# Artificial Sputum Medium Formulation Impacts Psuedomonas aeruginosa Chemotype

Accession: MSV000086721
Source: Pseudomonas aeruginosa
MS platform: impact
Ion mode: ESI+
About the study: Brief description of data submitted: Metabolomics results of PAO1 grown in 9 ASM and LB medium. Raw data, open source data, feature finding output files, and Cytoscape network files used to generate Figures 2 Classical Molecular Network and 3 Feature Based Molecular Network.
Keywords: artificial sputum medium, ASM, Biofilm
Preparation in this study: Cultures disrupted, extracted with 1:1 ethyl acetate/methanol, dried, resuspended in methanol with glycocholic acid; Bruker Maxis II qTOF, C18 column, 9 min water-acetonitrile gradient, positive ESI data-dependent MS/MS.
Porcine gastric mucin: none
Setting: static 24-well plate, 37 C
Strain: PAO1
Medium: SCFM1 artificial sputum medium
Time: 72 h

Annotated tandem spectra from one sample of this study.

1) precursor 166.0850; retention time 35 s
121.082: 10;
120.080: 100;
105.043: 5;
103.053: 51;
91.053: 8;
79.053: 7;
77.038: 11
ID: Level 2: Phenylalanine | C9H11NO2 | [M+H]+ | c1cccc(CC(N)C(=O)O)c1 No standard was run, so an isomer is possible.
Annotated peaks: 120.080 C8H10N+ phenylalanine immonium; 103.053 C8H7+ (CH5NO2 lost); 91.053 C7H7+ benzyl/tropylium; 79.053 C6H7+ from *c1ccccc1; 77.038 C6H5+ phenyl

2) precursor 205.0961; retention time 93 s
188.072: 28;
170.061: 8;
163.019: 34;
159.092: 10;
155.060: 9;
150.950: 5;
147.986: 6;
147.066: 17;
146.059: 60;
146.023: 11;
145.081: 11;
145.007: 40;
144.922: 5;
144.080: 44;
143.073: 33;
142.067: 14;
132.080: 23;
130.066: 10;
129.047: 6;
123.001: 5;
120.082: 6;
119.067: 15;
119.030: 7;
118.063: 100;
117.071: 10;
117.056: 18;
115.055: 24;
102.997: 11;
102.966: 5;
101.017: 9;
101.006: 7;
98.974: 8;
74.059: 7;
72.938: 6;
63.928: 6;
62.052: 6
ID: [M+H]+ of C11H12N2O2. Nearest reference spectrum Tryptophan, NC(Cc1c[nH]c2ccccc12)C(=O)O; the fit is partial, so an isomer is as likely.
Annotated peaks: 159.092 C10H11N2+ (CH2O2 lost); 146.059 C9H8NO+ (C2H5NO lost); 144.080 C10H10N+ (CH3NO2 lost); 132.080 C9H10N+ (C2H3NO2 lost); 130.066 C9H8N+ (C2H5NO2 lost); 118.063 C8H8N+ (C3H5NO2 lost); 115.055 C9H7+ (C2H6N2O2 lost)

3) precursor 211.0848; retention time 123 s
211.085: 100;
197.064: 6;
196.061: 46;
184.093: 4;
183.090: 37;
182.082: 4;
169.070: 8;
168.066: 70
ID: [M+H]+ of Pyocyanin (C13H10N2O); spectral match. Cn1c2cccc(=O)c-2nc2ccccc21 Stereochemistry is not determined.
Annotated peaks: 211.085 C13H11N2O+ precursor; 183.090 C12H11N2+ (CO lost)
